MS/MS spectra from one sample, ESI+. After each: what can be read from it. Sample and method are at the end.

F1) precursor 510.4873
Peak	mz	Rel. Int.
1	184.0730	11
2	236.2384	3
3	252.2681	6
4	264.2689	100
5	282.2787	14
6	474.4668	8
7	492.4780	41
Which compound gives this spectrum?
Head-group and chain ions give ceramide: Cer 18:1;O2/14:0, C32H63NO3, [M+H]+. Double-bond positions are not determined. tR 17.6 min.
Annotated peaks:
  m/z 492.4780 C32H62NO2+ (loss of H2O)
  m/z 474.4668 C32H60NO+ (loss of 2 H2O)
  m/z 264.2689 C18H34N+

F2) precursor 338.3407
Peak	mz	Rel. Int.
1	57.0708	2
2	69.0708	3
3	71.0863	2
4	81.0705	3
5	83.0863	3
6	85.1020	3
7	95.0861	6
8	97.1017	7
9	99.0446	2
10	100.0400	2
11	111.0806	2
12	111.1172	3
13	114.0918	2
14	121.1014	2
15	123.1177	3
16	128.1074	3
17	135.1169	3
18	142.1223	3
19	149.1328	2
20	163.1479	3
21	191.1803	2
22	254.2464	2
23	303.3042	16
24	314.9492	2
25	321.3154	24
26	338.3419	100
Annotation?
Likely formula C22H43NO ([M+H]+, ion C22H44NO+). (p = 0.97). tR 17.6 min.
Annotated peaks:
  m/z 338.3419 precursor
  m/z 321.3154 C22H41O+ (loss of NH3)
  m/z 163.1479 C12H19+ (loss of C10H25NO)
  m/z 149.1328 C11H17+ (loss of C11H27NO)
  m/z 142.1223 C8H16NO+ (loss of C14H28)
  m/z 135.1169 C10H15+
  m/z 128.1074 C7H14NO+
  m/z 123.1177 C9H15+
  m/z 121.1014 C9H13+
  m/z 114.0918 C6H12NO+
  m/z 111.1172 C8H15+
  m/z 111.0806 C7H11O+
  m/z 97.1017 C7H13+
  m/z 95.0861 C7H11+
  m/z 85.1020 C6H13+
  m/z 83.0863 C6H11+
  m/z 81.0705 C6H9+
  m/z 71.0863 C5H11+
  m/z 69.0708 C5H9+
  m/z 57.0708 C4H9+

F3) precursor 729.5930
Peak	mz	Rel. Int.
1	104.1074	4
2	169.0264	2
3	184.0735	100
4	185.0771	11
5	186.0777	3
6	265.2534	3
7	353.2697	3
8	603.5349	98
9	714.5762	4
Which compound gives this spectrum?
Level 3: SM 36:2;O2 | C41H81N2O6P | [M+H]+. tR 17.7 min.
Annotated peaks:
  m/z 104.1074 C5H14NO+

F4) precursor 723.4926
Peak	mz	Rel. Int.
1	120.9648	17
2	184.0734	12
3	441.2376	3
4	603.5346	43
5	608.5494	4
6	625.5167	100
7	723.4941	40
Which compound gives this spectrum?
Likely formula C39H73O8P ([M+Na]+, ion C39H73NaO8P+). (p = 0.97). tR 17.7 min.
Annotated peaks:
  m/z 723.4941 precursor
  m/z 625.5167 C39H70NaO4+ (loss of H3PO4)
  m/z 603.5346 C37H72NaO4+ (loss of C2HO4P)

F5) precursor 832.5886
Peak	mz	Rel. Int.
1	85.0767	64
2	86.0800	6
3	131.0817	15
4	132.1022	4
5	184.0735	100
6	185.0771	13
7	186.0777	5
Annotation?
Lipid: PC 40:7 (C48H82NO8P, [M+H]+). tR 17.8 min.

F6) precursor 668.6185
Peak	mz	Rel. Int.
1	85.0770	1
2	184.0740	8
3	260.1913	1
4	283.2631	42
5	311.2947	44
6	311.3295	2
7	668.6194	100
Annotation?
Likely formula C41H82NO5 ([M]+, ion C41H82NO5+). (p = 0.91). tR 17.8 min.
Annotated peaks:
  m/z 668.6194 precursor
  m/z 311.2947 C20H39O2+
  m/z 283.2631 C18H35O2+
Chance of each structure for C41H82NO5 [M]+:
  CCCCCCCCCCCCCCCCCC(=O)OCC[N+](C)(CCO)CCOC(=O)CCCCCCCCCCCCCCC (in silico) 0.20
  none of these 0.80

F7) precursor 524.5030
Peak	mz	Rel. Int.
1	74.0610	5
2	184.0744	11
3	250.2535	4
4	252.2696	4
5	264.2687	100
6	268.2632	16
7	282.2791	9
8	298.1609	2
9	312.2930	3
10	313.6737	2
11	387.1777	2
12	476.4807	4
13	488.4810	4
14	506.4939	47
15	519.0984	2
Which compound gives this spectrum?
Head-group and chain ions give ceramide: Cer 18:1;O2/15:0, C33H65NO3, [M+H]+. tR 18.0 min.
Annotated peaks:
  m/z 506.4939 C33H64NO2+ (loss of H2O)
  m/z 282.2791 C18H36NO+
  m/z 268.2632 C17H34NO+
  m/z 264.2687 C18H34N+
  m/z 74.0610 C3H8NO+

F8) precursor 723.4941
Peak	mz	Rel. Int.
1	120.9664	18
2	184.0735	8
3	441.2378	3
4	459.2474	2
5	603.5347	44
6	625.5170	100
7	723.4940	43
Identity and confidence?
Likely formula C39H73O8P ([M+Na]+, ion C39H73NaO8P+). (p = 0.97). tR 18.1 min.
Annotated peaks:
  m/z 723.4940 precursor
  m/z 625.5170 C39H70NaO4+ (loss of H3PO4)
  m/z 603.5347 C37H72NaO4+ (loss of C2HO4P)

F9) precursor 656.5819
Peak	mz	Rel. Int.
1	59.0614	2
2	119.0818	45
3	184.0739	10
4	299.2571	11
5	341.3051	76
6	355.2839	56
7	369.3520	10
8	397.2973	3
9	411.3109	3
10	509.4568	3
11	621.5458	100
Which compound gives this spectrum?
Tentative composition C39H78NO6+. tR 18.4 min.
Annotated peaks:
  m/z 621.5458 C39H73O5+ (loss of H2O + NH3)
  m/z 355.2839 C21H39O4+
  m/z 341.3051 C21H41O3+

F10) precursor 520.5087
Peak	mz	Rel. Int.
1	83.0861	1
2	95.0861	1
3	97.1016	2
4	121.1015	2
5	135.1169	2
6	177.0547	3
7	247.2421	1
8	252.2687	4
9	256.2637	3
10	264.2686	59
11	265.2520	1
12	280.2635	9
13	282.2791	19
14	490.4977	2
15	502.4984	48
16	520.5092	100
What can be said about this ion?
Ion formula C34H66NO2+; adduct and structure open. (p = 1.00). tR 18.5 min.
Annotated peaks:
  m/z 520.5092 precursor
  m/z 502.4984 C34H64NO+ (loss of H2O)
  m/z 282.2791 C18H36NO+
  m/z 280.2635 C18H34NO+
  m/z 264.2686 C18H34N+
  m/z 256.2637 C16H34NO+
  m/z 252.2687 C17H34N+

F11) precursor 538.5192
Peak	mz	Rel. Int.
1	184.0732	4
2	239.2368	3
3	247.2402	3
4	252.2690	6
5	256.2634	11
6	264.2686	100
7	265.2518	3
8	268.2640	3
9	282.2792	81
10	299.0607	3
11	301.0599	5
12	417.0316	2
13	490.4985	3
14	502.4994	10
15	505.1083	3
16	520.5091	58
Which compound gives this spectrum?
Lipid: Cer 18:1;O2/16:0 (C34H67NO3, [M+H]+). tR 18.5 min.
Annotated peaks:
  m/z 520.5091 C34H66NO2+ (loss of H2O)
  m/z 502.4994 C34H64NO+ (loss of 2 H2O)
  m/z 282.2792 C18H36NO+
  m/z 264.2686 C18H34N+
  m/z 256.2634 C16H34NO+
  m/z 252.2690 C17H34N+

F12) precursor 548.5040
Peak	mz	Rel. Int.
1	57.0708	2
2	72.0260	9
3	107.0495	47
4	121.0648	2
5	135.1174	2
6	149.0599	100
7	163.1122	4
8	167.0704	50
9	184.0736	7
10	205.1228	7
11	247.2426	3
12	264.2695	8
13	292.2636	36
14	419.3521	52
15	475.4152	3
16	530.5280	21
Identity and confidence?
Ion formula C35H66NO3+; adduct and structure open. (p = 0.99). tR 18.7 min.
Annotated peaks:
  m/z 419.3521 C27H47O3+ (loss of C8H19N)
  m/z 292.2636 C19H34NO+
  m/z 264.2695 C18H34N+
  m/z 205.1228 C13H17O2+
  m/z 167.0704 C9H11O3+
  m/z 149.0599 C9H9O2+
  m/z 107.0495 C7H7O+

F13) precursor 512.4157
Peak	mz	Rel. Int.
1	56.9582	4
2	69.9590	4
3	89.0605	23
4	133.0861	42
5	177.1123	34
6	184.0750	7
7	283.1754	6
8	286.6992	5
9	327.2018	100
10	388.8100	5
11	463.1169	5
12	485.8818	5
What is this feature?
Likely formula C26H54O8 ([M+NH4]+, ion C26H58NO8+). Class: Organooxygen compounds. (p = 0.94). tR 18.8 min.
Annotated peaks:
  m/z 327.2018 C14H31O8+ (loss of C12H27N)
  m/z 283.1754 C12H27O7+
  m/z 177.1123 C8H17O4+
  m/z 133.0861 C6H13O3+
  m/z 89.0605 C4H9O2+
Chance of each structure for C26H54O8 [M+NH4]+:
  Dodecylheptaglycol, CCCCCCCCCCCCOCCOCCOCCOCCOCCOCCOCCO 0.13
  CCCCCCCCCCC(C)OCCOCCOCCOCCOCCOCCOCCO (in silico) 0.07
  CCCCCCCC(CCCC)OCCOCCOCCOCCOCCOCCOCCO 0.06
  none of these 0.74

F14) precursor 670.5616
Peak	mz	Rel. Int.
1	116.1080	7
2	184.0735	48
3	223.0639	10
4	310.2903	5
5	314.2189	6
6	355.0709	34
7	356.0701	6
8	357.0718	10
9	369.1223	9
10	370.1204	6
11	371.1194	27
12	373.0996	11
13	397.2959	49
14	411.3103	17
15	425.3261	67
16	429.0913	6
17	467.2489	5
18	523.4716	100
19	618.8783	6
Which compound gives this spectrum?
Not annotated. tR 18.8 min.

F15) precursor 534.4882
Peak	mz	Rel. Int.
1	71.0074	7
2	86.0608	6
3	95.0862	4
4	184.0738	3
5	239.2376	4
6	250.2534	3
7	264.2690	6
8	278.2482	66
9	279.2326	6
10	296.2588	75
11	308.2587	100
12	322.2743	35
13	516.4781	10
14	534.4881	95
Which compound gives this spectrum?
Tentative composition C34H64NO3+. (p = 0.67). tR 18.9 min.
Annotated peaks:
  m/z 534.4881 precursor
  m/z 516.4781 C34H62NO2+ (loss of H2O)
  m/z 322.2743 C20H36NO2+
  m/z 308.2587 C19H34NO2+
  m/z 296.2588 C18H34NO2+
  m/z 279.2326 C18H31O2+
  m/z 278.2482 C18H32NO+
  m/z 264.2690 C18H34N+
  m/z 86.0608 C4H8NO+

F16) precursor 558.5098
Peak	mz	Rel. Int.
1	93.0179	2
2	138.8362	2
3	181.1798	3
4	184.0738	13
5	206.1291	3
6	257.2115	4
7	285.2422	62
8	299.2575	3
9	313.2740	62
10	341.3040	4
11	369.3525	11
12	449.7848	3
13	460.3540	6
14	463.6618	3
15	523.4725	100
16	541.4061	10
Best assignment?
Fragments are those of a diacylglycerol. Mass fits DG 14:0_16:0, C33H64O5, as [M+NH4]+. tR 18.9 min.
Annotated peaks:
  m/z 523.4725 C33H63O4+ (loss of H2O + NH3)
  m/z 313.2740 C19H37O3+
  m/z 285.2422 C17H33O3+

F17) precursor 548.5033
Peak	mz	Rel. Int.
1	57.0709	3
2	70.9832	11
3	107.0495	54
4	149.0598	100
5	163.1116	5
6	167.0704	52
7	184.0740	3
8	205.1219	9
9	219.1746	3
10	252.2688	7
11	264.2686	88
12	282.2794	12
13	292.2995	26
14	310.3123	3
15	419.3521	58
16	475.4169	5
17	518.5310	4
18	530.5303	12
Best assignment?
Cer 18:1;O2/17:2, C35H65NO3, [M+H]+; ceramide by its class-specific fragments. tR 19.2 min.
Annotated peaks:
  m/z 475.4169 C31H55O3+ (loss of C4H11N)
  m/z 419.3521 C27H47O3+ (loss of C8H19N)
  m/z 292.2995 C20H38N+
  m/z 282.2794 C18H36NO+
  m/z 264.2686 C18H34N+
  m/z 252.2688 C17H34N+
  m/z 205.1219 C13H17O2+
  m/z 167.0704 C9H11O3+
  m/z 163.1116 C11H15O+
  m/z 149.0598 C9H9O2+
  m/z 107.0495 C7H7O+

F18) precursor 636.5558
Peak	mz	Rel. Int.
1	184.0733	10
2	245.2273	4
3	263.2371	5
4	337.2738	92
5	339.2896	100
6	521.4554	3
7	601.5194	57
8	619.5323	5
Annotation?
Lipid: DG 18:1_18:2 (C39H70O5, [M+NH4]+). Double-bond positions are not determined. tR 19.2 min.
Annotated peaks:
  m/z 619.5323 C39H71O5+ (loss of NH3)
  m/z 601.5194 C39H69O4+ (loss of H2O + NH3)
  m/z 339.2896 C21H39O3+
  m/z 337.2738 C21H37O3+
  m/z 263.2371 C18H31O+

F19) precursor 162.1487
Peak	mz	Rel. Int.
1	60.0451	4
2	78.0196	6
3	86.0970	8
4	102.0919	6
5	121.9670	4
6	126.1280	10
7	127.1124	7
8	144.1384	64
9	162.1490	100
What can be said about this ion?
Ion formula C8H20NO2+; adduct and structure open. (p = 0.99). tR 19.2 min.
Annotated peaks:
  m/z 162.1490 precursor
  m/z 144.1384 C8H18NO+ (loss of H2O)
  m/z 127.1124 C8H15O+ (loss of H2O + NH3)
  m/z 126.1280 C8H16N+ (loss of 2 H2O)
  m/z 102.0919 C5H12NO+ (loss of C3H8O)
  m/z 86.0970 C5H12N+ (loss of C3H8O2)
  m/z 60.0451 C2H6NO+ (loss of C6H14O)

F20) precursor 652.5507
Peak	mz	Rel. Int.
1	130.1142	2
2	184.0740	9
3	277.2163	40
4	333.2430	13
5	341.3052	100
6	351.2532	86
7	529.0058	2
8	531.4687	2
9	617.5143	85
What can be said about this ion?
Ion formula C39H74NO6+; adduct and structure open. Class: Glycerolipids. (p = 1.00). tR 19.3 min.
Annotated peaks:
  m/z 617.5143 C39H69O5+ (loss of H2O + NH3)
  m/z 351.2532 C21H35O4+
  m/z 341.3052 C21H41O3+
  m/z 333.2430 C21H33O3+
  m/z 277.2163 C18H29O2+

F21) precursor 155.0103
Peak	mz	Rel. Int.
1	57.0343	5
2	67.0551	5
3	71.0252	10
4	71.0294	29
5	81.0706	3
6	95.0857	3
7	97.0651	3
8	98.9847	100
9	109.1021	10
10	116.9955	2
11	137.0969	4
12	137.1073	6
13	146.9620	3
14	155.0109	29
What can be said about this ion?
Ion formula C3H8O5P+; adduct and structure open. (p = 0.99). tR 19.3 min.
Annotated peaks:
  m/z 155.0109 precursor
  m/z 98.9847 H4O4P+ (loss of C3H4O)
  m/z 57.0343 C3H5O+ (loss of H3PO4)
Chance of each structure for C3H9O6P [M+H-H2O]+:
  Glycerol 3-phosphate, O=P(O)(O)OCC(O)CO 0.30
  none of these 0.70

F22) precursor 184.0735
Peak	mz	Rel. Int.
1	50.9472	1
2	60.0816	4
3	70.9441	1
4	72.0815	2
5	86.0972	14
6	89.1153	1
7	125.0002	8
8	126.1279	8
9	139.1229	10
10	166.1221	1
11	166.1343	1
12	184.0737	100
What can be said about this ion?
Ion formula C5H15NO4P+; adduct and structure open. (p = 1.00). tR 19.4 min.
Annotated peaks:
  m/z 125.0002 C2H6O4P+ (loss of C3H9N)
  m/z 86.0972 C5H12N+ (loss of H3PO4)
  m/z 72.0815 C4H10N+ (loss of CH5O4P)
  m/z 60.0816 C3H10N+ (loss of C2H5O4P)
Chance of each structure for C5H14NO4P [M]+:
  Phosphocholine, C[N+](C)(C)CCOP(=O)([O-])O 0.44
  none of these 0.56

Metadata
MS platform: Q Exactive
Material: lipid standard mix
Run type: standard
Method: reverse phase LC, Q Exactive, positive mode
Data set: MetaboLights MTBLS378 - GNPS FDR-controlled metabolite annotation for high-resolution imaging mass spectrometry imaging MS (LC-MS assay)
Keywords: GNPS Metabolomics MetaboLights
Accession: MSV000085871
